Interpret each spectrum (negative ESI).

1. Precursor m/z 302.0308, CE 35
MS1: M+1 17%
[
118.030 / 281 C7H4NO- (loss of C7H4O6)
170.061 / 122 C11H8NO- (loss of C3O6)
184.040 / 90 C11H6NO2- (loss of C3H2O5)
186.056 / 277 C11H8NO2- (loss of C3O5)
196.040 / 149
212.035 / 140
214.051 / 999 C12H8NO3- (loss of C2O4)
240.030 / 219
258.041 / 200 C13H8NO5- (loss of CO2)
284.020 / 130
]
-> C14H8NO7-; most likely C14H9NO7 as [M-H]-. No structure assigned. Estimated probability 1.00. tR 6.6 min.

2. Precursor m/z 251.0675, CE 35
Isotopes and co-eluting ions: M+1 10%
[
50.052 / 114
85.111 / 118
107.037 / 999 C6H5NO-•
108.045 / 187 C6H6NO- (loss of C5H5NO4)
150.056 / 935 C8H8NO2- (loss of C3H3NO3)
202.179 / 125
207.077 / 809 C10H11N2O3- (loss of CO2)
229.820 / 124
]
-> C11H11N2O5-; most likely C11H12N2O5 as [M-H]-. No structure assigned. Class: Carboxylic acids and derivatives. Estimated probability 0.98. tR 6.5 min.
Chance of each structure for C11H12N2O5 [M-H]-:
CC(=O)Nc1ccc(O)c(C(=O)NCC(=O)O)c1 (in silico): 0.23
something else: 0.77

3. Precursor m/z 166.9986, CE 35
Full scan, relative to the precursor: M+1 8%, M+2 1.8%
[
51.024 / 42 C4H3- (loss of C3O5)
68.998 / 105 C3HO2- (loss of C4H2O3)
95.014 / 999 C5H3O2- (loss of C2O3)
109.850 / 41
114.081 / 41
121.029 / 123
123.008 / 467
125.043 / 42
166.998 / 80 precursor
]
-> C7H3O5-; most likely C7H4O5 as [M-H]-. No structure assigned. Estimated probability 0.95. tR 6.5 min.
Chance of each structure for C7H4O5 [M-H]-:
6-hydroxy-3,4-dioxocyclohexa-1,5-diene-1-carboxylic acid, O=C(O)C1=CC(=O)C(=O)C=C1O: 0.37
6-formyl-4-oxopyran-2-carboxylic acid, O=Cc1cc(=O)cc(C(=O)O)o1: 0.10
2-oxo-3-(5-oxofuran-2-ylidene)propanoic acid, O=C1C=CC(=CC(=O)C(=O)O)O1: 0.07
3-(2,5-dioxofuran-3-yl)prop-2-enoic acid, O=C(O)C=CC1=CC(=O)OC1=O: 0.04
something else: 0.42

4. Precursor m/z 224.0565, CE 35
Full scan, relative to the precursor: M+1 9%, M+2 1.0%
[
58.030 / 58 C2H4NO- (loss of C8H6O4)
107.037 / 112 C6H5NO-•
122.024 / 112 C6H4NO2- (loss of C4H6O3)
123.032 / 999 C6H5NO2-•
138.019 / 46 C6H4NO3- (loss of C4H6O2)
148.040 / 140 C8H6NO2- (loss of C2H4O3)
150.056 / 97 C8H8NO2- (loss of C2H2O3)
165.043 / 310 C8H7NO3-•
180.066 / 274 C9H10NO3- (loss of CO2)
]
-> C10H10NO5-; most likely C10H11NO5 as [M-H]-. No structure assigned. Class: Benzene and substituted derivatives. Estimated probability 1.00. tR 6.6 min.
Chance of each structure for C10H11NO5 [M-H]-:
3-acetamido-4-hydroxy-5-methoxybenzoic acid, COc1cc(C(=O)O)cc(NC(C)=O)c1O: 0.14
COc1c(O)cc(C(=O)O)cc1NC(C)=O (in silico): 0.07
COc1cc(O)c(C(=O)O)cc1NC(C)=O (in silico): 0.03
something else: 0.76

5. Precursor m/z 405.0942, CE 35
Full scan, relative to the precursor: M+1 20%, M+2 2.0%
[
107.037 / 147 C6H5NO-•
150.056 / 704 C8H8NO2-
194.046 / 999 C9H8NO4-
]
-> Formula only (level 4): C18H18N2O9, [M-H]-. tR 6.5 min.

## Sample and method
Species: Homo sapiens
Mass spectrometer: Thermo Fusion Tribrid Orbitrap
Clinical group: ulcerative colitis
Material: colon biopsy
Treatment: after FMT-AID
This injection: factor: Post-FMT; chromatography: Reversed phase; ACQUITY UPLC CSH C18 (100 x 1 mm, 1.7 um); sample source: Biopsy
Title: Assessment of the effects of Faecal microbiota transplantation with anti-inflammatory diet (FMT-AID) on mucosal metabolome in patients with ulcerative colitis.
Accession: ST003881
